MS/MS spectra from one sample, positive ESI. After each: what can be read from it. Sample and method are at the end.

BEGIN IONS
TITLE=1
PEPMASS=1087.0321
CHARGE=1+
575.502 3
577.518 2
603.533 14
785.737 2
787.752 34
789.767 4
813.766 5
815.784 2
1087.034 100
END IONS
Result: Main product ions: 815.784 C54H103O4+, 813.766 C54H101O4+, 789.767 C52H101O4+, 787.752 C52H99O4+, 785.737 C52H97O4+, 603.533 C39H71O4+. Ion C70H136NO6+, likely [M+NH4]+ of C70H132O6; structure open. Likely class: Glycerolipids. Confidence 0.99. RT = 12.7 min

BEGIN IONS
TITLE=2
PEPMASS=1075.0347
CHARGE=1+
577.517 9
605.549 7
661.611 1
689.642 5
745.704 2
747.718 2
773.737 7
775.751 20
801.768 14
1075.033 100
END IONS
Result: Peaks explained: 775.751 C51H99O4+, 689.642 C45H85O4+, 605.549 C39H73O4+. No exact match. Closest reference: TG 60:1 ([M+NH4]+ 990.9423), shifted by +84.0939 (+C6H12). So [M+NH4]+ of C69H132O6. The link is tentative. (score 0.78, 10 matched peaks). RT = 12.7 min

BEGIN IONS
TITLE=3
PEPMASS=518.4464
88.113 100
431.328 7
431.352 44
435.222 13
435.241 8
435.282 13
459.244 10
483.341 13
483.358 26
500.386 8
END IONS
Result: Not annotated. RT = 12.8 min

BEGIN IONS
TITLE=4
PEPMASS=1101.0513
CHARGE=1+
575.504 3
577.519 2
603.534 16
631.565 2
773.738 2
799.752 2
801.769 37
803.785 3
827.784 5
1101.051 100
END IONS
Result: Fragments: 827.784 C55H103O4+, 803.785 C53H103O4+, 801.769 C53H101O4+. Tentative composition C71H138NO6+. RT = 12.9 min

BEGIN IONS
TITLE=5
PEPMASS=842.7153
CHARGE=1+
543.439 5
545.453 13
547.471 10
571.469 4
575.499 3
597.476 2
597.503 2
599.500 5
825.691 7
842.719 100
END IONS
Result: Main product ions: 599.500 C39H67O4+, 571.469 C37H63O4+, 547.471 C35H63O4+, 545.453 C35H61O4+, 543.439 C35H59O4+. Ion C53H96NO6+, likely [M+NH4]+ of C53H92O6; structure open. Confidence 0.94. RT = 12.9 min

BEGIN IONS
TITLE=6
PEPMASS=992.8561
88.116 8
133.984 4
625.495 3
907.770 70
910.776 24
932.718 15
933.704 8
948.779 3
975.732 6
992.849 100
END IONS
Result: Unknown. RT = 12.9 min

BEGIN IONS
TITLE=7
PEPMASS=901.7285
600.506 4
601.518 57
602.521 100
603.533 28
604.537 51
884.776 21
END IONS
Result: Unassigned. RT = 13.0 min

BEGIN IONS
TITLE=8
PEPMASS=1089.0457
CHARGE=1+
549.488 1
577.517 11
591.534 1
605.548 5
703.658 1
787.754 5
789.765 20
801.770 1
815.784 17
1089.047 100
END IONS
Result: Main product ions: 815.784 C54H103O4+, 789.765 C52H101O4+, 787.754 C52H99O4+, 605.548 C39H73O4+. Tentative composition C70H138NO6+. RT = 13.1 min

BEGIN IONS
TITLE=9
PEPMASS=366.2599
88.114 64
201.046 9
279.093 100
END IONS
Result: No annotation. RT = 13.7 min

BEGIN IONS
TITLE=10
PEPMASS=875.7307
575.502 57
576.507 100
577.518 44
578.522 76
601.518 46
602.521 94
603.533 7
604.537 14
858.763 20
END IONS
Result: Not annotated. RT = 13.8 min

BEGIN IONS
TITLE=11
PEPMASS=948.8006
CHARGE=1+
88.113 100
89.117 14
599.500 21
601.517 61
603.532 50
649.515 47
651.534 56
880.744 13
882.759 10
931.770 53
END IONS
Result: Assigned ions: 931.770 C61H103O6+, 651.534 C43H71O4+, 603.532 C39H71O4+, 601.517 C39H69O4+. Ion formula C61H106NO6+; adduct and structure open. Confidence 0.99. RT = 13.9 min

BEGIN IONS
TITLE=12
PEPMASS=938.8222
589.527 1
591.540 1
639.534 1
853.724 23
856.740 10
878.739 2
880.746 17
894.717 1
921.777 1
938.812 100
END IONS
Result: No annotation. RT = 15.0 min

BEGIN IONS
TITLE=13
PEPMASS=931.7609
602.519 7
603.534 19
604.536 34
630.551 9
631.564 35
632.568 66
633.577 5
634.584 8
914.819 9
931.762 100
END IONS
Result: No confident match or formula. RT = 15.7 min

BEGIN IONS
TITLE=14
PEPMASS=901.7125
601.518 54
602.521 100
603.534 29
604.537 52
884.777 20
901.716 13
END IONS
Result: Unassigned. RT = 15.8 min

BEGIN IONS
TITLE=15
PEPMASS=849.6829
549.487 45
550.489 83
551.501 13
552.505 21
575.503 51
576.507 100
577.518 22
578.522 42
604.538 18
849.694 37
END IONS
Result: No annotation. RT = 16.9 min

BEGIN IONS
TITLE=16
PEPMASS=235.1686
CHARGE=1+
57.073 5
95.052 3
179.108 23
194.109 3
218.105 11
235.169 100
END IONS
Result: Ion C15H23O2+, likely [M+H]+ of C15H22O2; structure open. Confidence 0.92. RT = 17.8 min.
Candidates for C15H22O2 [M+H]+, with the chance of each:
- CCc1ccc(C(=O)OC(CC)C(C)C)cc1, p=0.19
- 3,5-Di-tert-butylsalicylaldehyde, CC(C)(C)c1cc(C=O)c(O)c(C(C)(C)C)c1, p=0.05
- none of these, p=0.76

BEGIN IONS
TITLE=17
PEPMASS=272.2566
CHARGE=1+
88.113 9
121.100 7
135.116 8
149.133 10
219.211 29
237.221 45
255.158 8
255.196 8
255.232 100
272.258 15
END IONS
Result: Main product ions: 255.232 C16H31O2+, 237.221 C16H29O+, 219.211 C16H27+, 149.133 C11H17+. Ion formula C16H34NO2+; adduct and structure open. Confidence 1.00. RT = 18.0 min

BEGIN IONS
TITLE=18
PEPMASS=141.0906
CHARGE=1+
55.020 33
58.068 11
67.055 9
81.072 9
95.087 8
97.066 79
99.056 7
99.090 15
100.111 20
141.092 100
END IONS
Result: Fragment formulas: 97.066 C6H9O+, 95.087 C7H11+, 67.055 C5H7+. Ion formula C8H13O2+; adduct and structure open. Confidence 0.98. RT = 18.2 min

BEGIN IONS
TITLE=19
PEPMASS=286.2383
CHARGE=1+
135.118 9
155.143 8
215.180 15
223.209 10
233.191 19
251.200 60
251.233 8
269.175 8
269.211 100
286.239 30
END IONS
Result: Peaks explained: 269.211 C16H29O3+, 251.200 C16H27O2+, 233.191 C16H25O+. Tentative composition C16H32NO3+. Confidence 0.80. RT = 18.3 min

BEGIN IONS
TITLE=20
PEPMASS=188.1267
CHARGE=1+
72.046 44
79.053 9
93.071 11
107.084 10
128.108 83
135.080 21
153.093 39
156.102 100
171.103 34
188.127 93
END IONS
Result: Assigned ions: 171.103 C9H15O3+, 156.102 C8H14NO2+, 128.108 C7H14NO+, 72.046 C3H6NO+. Ion formula C9H18NO3+; adduct and structure open. Confidence 0.99. RT = 18.3 min

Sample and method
Organism: Homo sapiens
Time: 7 days
Method: positive ion mode
Material: white adipose tissue
Dose: 1 uM
Dataset: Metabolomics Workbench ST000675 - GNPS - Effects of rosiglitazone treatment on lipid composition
